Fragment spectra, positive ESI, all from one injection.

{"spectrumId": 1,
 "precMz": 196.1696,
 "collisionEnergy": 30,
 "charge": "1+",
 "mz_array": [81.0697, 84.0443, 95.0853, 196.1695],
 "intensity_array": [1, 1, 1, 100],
 "label": ["C6H9+ (C6H13NO lost)", "C4H6NO+ (C8H16 lost)", "C7H11+ (C5H11NO lost)", "precursor"]}
Interpretation: Ion formula C12H22NO+; adduct and structure open. Estimated probability 1.00. Eluted at 142 s.

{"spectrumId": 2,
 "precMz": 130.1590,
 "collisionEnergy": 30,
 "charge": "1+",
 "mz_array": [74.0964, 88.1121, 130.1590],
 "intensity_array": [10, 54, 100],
 "label": ["C4H12N+ (C4H8 lost)", "C5H14N+ (C3H6 lost)", "precursor"]}
Interpretation: Ion formula C8H20N+; adduct and structure open. Estimated probability 1.00. Eluted at 143 s.

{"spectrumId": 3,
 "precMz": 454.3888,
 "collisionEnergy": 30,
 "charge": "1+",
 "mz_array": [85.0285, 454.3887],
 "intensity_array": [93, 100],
 "label": ["C4H5O2+", "precursor"]}
Interpretation: Ion formula C27H52NO4+; adduct and structure open. Estimated probability 0.98. Eluted at 142 s.

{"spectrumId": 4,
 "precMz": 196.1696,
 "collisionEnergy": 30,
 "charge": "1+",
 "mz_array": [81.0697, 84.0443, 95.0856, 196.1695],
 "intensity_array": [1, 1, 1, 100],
 "label": ["C6H9+ (C6H13NO lost)", "C4H6NO+ (C8H16 lost)", "C7H11+ (C5H11NO lost)", "precursor"]}
Interpretation: Ion formula C12H22NO+; adduct and structure open. Estimated probability 1.00. Eluted at 144 s.

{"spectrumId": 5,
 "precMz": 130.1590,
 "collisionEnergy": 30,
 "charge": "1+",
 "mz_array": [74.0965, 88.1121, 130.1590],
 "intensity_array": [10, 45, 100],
 "label": ["C4H12N+ (C4H8 lost)", "C5H14N+ (C3H6 lost)", "precursor"]}
Interpretation: Ion formula C8H20N+; adduct and structure open. Estimated probability 1.00. Eluted at 145 s.

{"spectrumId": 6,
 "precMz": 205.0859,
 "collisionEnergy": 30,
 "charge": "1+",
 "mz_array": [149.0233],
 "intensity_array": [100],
 "label": ["C8H5O3+ (C4H8 lost)"]}
Interpretation: Ion formula C12H13O3+; adduct and structure open. Estimated probability 0.99. Eluted at 141 s.

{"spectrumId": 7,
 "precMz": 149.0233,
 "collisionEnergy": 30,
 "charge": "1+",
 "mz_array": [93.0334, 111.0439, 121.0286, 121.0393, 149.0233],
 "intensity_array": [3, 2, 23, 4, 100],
 "label": ["C6H5O+ (C2O2 lost)", "", "C7H5O2+ (CO lost)", "", "precursor"]}
Interpretation: Ion formula C8H5O3+; adduct and structure open. Estimated probability 1.00. Eluted at 142 s.

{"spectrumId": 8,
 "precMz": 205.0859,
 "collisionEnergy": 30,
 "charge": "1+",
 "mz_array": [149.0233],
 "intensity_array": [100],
 "label": ["C8H5O3+ (C4H8 lost)"]}
Interpretation: Ion formula C12H13O3+; adduct and structure open. Estimated probability 0.98. Eluted at 144 s.

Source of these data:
Organism: Homo sapiens
Mass spectrometer: Thermo Q Exactive HF hybrid Orbitrap
Genotype: HADHA mutant
Method: reversed phase C18, positive mode
Treatment: fatty acid supplementation
Material: iPSC-derived cardiomyocytes
Mass range: lowmz
Time: 12 days
Title: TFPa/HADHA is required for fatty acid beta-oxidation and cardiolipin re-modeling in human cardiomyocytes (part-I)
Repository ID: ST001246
